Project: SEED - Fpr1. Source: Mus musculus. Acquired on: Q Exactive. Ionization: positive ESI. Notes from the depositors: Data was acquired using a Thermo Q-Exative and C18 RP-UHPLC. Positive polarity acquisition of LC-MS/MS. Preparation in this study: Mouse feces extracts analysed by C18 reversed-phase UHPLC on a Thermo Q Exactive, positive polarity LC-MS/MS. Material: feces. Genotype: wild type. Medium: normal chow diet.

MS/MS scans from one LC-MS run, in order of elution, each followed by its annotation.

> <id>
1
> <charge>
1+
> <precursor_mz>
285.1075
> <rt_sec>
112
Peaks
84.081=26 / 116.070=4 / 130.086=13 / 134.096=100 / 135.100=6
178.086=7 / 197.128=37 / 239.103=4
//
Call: Best formula C12H16N2O6 as [M+H]+; not identified further.
Annotated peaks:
84.081 C5H10N+
130.086 C6H12NO2+
134.096 C9H12N+
178.086 C10H12NO2+
197.128 C10H17N2O2+

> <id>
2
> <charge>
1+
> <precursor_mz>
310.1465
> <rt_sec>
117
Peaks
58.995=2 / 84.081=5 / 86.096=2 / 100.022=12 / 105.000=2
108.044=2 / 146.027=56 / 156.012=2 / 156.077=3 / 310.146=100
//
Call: Formula only (level 4): C16H23NO3S, [M+H]+.
Annotated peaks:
84.081 C5H10N+
86.096 C5H12N+
100.022 C4H6NS+
146.027 C5H8NO2S+
156.012 C6H6NO2S+
310.146 precursor

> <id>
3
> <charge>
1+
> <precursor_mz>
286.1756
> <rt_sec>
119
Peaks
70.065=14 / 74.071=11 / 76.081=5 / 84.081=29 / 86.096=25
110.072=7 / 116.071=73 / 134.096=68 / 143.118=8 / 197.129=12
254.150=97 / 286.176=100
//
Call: C13H24N3O4+; most likely C13H23N3O4 as [M+H]+. No structure assigned. (p = 0.91).
Annotated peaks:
70.065 C4H8N+
84.081 C5H10N+
86.096 C5H12N+
110.072 C5H8N3+
116.071 C5H10NO2+
134.096 C9H12N+
143.118 C7H15N2O+
197.129 C10H17N2O2+
254.150 C12H20N3O3+
286.176 precursor
Structure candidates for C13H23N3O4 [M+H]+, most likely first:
CC(C)CC(N)C(=O)NCC(=O)N1CCCC1C(=O)O, p=7%
Gly-Ile-Pro, CCC(C)C(NC(=O)CN)C(=O)N1CCCC1C(=O)O, p=3%
not listed, p=90%

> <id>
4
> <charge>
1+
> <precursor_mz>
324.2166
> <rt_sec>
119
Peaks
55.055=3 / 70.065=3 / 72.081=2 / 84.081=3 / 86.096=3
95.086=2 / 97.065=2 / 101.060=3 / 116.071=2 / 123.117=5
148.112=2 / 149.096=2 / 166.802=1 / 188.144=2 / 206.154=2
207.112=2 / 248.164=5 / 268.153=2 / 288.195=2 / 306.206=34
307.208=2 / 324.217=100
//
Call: C18H30NO4+; most likely C18H29NO4 as [M+H]+. No structure assigned. (p = 0.80).
Annotated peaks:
55.055 C4H7+
70.065 C4H8N+
72.081 C4H10N+
84.081 C5H10N+
86.096 C5H12N+
95.086 C7H11+
97.065 C6H9O+
101.060 C5H9O2+
116.071 C5H10NO2+
123.117 C9H15+
148.112 C10H14N+
149.096 C10H13O+
188.144 C13H18N+
206.154 C13H20NO+
248.164 C15H22NO2+
268.153 C14H22NO4+
288.195 C18H26NO2+
306.206 C18H28NO3+
324.217 precursor

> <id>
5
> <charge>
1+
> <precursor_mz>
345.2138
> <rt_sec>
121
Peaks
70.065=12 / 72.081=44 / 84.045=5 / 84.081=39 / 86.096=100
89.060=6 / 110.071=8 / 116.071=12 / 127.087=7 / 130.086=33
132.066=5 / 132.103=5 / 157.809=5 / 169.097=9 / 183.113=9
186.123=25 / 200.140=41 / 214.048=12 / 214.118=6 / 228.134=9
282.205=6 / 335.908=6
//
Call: C15H29N4O5+; most likely C15H28N4O5 as [M+H]+. No structure assigned. (p = 0.95).
Annotated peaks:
70.065 C4H8N+
72.081 C4H10N+
84.045 C4H6NO+
84.081 C5H10N+
86.096 C5H12N+
89.060 C4H9O2+
110.071 C5H8N3+
116.071 C5H10NO2+
127.087 C6H11N2O+
130.086 C6H12NO2+
132.066 C5H10NO3+
132.103 C6H14NO2+
169.097 C8H13N2O2+
183.113 C9H15N2O2+
186.123 C8H16N3O2+
200.140 C9H18N3O2+
214.118 C9H16N3O3+
228.134 C10H18N3O3+
Structure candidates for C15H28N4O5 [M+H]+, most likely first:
Asn-Val-Ile, CCC(C)C(NC(=O)C(NC(=O)C(N)CC(N)=O)C(C)C)C(=O)O, p=16%
Asn-Val-Leu, CC(C)CC(NC(=O)C(NC(=O)C(N)CC(N)=O)C(C)C)C(=O)O, p=6%
not listed, p=78%

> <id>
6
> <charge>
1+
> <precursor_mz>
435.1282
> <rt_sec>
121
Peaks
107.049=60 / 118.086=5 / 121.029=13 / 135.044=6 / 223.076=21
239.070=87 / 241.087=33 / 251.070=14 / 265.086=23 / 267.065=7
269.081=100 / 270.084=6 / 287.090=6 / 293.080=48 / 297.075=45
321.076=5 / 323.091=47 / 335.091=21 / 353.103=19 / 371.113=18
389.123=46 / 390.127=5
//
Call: Composition C21H23O10+; not identified further. (p = 0.99).
Annotated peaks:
107.049 C7H7O+
121.029 C7H5O2+
135.044 C8H7O2+
223.076 C15H11O2+
239.070 C15H11O3+
241.087 C15H13O3+
251.070 C16H11O3+
265.086 C17H13O3+
267.065 C16H11O4+
269.081 C16H13O4+
287.090 C16H15O5+
293.080 C18H13O4+
297.075 C17H13O5+
321.076 C19H13O5+
323.091 C19H15O5+
335.091 C20H15O5+
353.103 C20H17O6+
371.113 C20H19O7+
389.123 C20H21O8+

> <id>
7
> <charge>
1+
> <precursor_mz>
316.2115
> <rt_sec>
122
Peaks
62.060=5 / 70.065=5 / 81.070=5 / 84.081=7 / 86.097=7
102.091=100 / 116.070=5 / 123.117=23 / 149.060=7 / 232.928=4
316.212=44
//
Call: C16H30NO5+; most likely C16H29NO5 as [M+H]+. No structure assigned. (p = 0.96).
Annotated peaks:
62.060 C2H8NO+
70.065 C4H8N+
81.070 C6H9+
84.081 C5H10N+
86.097 C5H12N+
102.091 C5H12NO+
116.070 C5H10NO2+
123.117 C9H15+
149.060 C9H9O2+
316.212 precursor
Structure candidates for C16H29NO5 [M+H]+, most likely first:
COC(=O)CCC(=O)OCCN1C(C)(C)CC(O)CC1(C)C, p=10%
CC1(C)CC(OC(=O)CCCC(=O)O)CC(C)(C)N1CCO (in silico), p=4%
COC(=O)CCC(=O)OC1CC(C)(C)N(CCO)C(C)(C)C1 (in silico), p=4%
not listed, p=82%

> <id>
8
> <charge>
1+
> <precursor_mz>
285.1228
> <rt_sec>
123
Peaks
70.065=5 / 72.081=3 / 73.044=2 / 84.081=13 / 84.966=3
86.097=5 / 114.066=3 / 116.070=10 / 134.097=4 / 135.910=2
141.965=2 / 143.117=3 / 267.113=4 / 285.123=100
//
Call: Ion formula probably C16H17N2O3+. Another ion of the same compound would help confirm this. (p = 0.72).
Annotated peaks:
70.065 C4H8N+
72.081 C4H10N+
84.081 C5H10N+
116.070 C5H10NO2+
134.097 C9H12N+
267.113 C16H15N2O2+
285.123 precursor

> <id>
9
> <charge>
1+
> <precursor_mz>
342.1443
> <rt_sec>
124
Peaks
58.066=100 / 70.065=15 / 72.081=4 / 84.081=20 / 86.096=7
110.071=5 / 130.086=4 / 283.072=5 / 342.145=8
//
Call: Ion formula probably C18H20N3O4+. (p = 0.65).
Annotated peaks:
58.066 C3H8N+
70.065 C4H8N+
84.081 C5H10N+
86.096 C5H12N+
110.071 C5H8N3+
283.072 C15H11N2O4+
342.145 precursor

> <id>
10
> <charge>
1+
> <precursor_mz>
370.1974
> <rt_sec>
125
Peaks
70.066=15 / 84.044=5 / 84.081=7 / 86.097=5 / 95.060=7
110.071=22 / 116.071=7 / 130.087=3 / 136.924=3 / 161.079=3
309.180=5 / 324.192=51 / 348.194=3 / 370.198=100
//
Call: C17H28N3O6+; most likely C17H27N3O6 as [M+H]+. No structure assigned. (p = 0.85).
Annotated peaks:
70.066 C4H8N+
84.044 C4H6NO+
84.081 C5H10N+
86.097 C5H12N+
95.060 C5H7N2+
110.071 C5H8N3+
116.071 C5H10NO2+
130.087 C6H12NO2+
309.180 C16H25N2O4+
324.192 C16H26N3O4+
370.198 precursor
Structure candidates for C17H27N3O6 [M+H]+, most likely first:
O=C(O)CCCCCCCCC(O)C(=O)NC(Cc1cnc[nH]1)C(=O)O (in silico), p=9%
O=C(O)CCCCCCCC(O)CC(=O)NC(Cc1cnc[nH]1)C(=O)O (in silico), p=5%
not listed, p=86%

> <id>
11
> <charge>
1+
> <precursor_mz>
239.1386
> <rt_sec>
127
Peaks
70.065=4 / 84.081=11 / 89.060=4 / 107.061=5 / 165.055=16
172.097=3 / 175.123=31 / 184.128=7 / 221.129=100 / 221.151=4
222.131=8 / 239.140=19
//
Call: Composition C12H19N2O3+; not identified further. (p = 0.99).
Annotated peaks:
84.081 C5H10N+
107.061 C6H7N2+
165.055 C9H9O3+
175.123 C11H15N2+
221.129 C12H17N2O2+
239.140 precursor
Structure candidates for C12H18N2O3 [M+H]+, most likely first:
NCCCNC(Cc1ccc(O)cc1)C(=O)O, p=12%
not listed, p=88%

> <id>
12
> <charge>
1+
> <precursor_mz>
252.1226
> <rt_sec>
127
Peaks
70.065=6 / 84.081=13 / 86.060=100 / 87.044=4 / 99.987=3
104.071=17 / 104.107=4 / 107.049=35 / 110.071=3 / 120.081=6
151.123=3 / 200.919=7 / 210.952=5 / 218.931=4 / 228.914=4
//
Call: C13H18NO4+; most likely C13H17NO4 as [M+H]+. No structure assigned. (p = 0.94).
Annotated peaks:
70.065 C4H8N+
84.081 C5H10N+
86.060 C4H8NO+
87.044 C4H7O2+
104.071 C4H10NO2+
104.107 C5H14NO+
107.049 C7H7O+
120.081 C8H10N+
Structure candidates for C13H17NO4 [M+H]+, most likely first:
O=C(O)CCCNC(=O)CCc1ccc(O)cc1 (in silico), p=21%
not listed, p=79%

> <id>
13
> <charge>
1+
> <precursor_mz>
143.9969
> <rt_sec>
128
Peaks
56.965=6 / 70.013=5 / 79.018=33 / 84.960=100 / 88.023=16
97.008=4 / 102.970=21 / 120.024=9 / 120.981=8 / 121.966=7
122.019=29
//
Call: Not annotated.

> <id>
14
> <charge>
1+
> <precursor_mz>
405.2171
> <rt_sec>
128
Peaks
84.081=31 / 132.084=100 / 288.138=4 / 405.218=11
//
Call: Unassigned.

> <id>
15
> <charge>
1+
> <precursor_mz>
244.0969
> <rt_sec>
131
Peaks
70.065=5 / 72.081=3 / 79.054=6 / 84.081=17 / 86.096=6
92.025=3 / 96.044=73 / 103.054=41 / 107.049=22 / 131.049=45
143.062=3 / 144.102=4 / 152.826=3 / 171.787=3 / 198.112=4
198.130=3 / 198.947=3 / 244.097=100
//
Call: Composition C14H14NO3+; not identified further. (p = 0.94).
Annotated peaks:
70.065 C4H8N+
79.054 C6H7+
96.044 C5H6NO+
103.054 C8H7+
107.049 C7H7O+
131.049 C9H7O+
244.097 precursor
Structure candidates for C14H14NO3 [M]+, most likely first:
2-(3-hydroxypyridin-1-ium-1-yl)-3-phenylpropanoate, O=C(O)C(Cc1ccccc1)[n+]1cccc(O)c1, p=30%
not listed, p=70%

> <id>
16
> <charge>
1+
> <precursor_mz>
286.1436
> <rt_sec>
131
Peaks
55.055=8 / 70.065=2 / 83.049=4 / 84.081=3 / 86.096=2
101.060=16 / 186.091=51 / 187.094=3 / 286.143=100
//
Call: Composition C17H20NO3+; not identified further. (p = 1.00).
Annotated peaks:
55.055 C4H7+
83.049 C5H7O+
84.081 C5H10N+
101.060 C5H9O2+
186.091 C12H12NO+
286.143 precursor

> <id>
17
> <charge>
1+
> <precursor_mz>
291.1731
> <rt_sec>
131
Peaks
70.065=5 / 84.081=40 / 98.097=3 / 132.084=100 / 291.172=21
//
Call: C13H27N2O3S+; most likely C13H26N2O3S as [M+H]+. No structure assigned. (p = 0.99).
Annotated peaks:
70.065 C4H8N+
84.081 C5H10N+
132.084 C6H14NS+
291.172 precursor

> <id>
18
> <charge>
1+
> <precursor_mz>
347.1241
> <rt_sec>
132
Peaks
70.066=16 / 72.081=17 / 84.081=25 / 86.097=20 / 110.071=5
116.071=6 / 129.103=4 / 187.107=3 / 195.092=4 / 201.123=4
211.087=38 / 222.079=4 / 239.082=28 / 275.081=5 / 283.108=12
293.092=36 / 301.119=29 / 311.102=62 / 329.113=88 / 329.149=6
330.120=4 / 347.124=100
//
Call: Ion formula probably C17H19N2O6+. (p = 0.69).
Annotated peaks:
70.066 C4H8N+
72.081 C4H10N+
84.081 C5H10N+
86.097 C5H12N+
116.071 C5H10NO2+
129.103 C6H13N2O+
195.092 C13H11N2+
211.087 C13H11N2O+
239.082 C14H11N2O2+
275.081 C17H11N2O2+
283.108 C16H15N2O3+
293.092 C17H13N2O3+
301.119 C16H17N2O4+
311.102 C17H15N2O4+
329.113 C17H17N2O5+
347.124 precursor
Structure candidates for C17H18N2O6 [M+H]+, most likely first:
O=C(O)c1cc2c([nH]c3ccccc32)c(C(O)CC(O)C(O)CO)n1 (in silico), p=11%
not listed, p=89%

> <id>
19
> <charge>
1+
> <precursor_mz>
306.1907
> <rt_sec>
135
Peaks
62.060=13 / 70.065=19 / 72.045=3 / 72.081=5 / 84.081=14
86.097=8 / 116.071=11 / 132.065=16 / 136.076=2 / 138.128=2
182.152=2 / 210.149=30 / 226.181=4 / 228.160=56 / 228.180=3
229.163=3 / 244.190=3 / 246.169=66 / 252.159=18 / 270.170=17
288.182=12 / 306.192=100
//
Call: C14H28NO6+; most likely C14H27NO6 as [M+H]+. No structure assigned. (p = 0.98).
Annotated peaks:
62.060 C2H8NO+
70.065 C4H8N+
72.045 C3H6NO+
72.081 C4H10N+
84.081 C5H10N+
86.097 C5H12N+
116.071 C5H10NO2+
132.065 C5H10NO3+
210.149 C12H20NO2+
226.181 C13H24NO2+
228.160 C12H22NO3+
244.190 C13H26NO3+
246.169 C12H24NO4+
252.159 C14H22NO3+
270.170 C14H24NO4+
288.182 C14H26NO5+
306.192 precursor

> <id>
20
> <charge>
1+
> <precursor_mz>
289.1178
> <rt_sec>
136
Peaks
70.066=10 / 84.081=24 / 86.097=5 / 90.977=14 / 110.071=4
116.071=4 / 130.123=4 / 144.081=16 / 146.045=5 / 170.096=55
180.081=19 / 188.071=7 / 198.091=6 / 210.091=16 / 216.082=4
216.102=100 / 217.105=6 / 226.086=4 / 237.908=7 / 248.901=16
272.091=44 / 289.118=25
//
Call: Composition C15H17N2O4+; not identified further. (p = 1.00).
Annotated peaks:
70.066 C4H8N+
84.081 C5H10N+
86.097 C5H12N+
116.071 C5H10NO2+
144.081 C10H10N+
146.045 C5H8NO4+
170.096 C12H12N+
180.081 C13H10N+
188.071 C11H10NO2+
198.091 C13H12NO+
210.091 C14H12NO+
216.102 C13H14NO2+
226.086 C14H12NO2+
272.091 C15H14NO4+
289.118 precursor
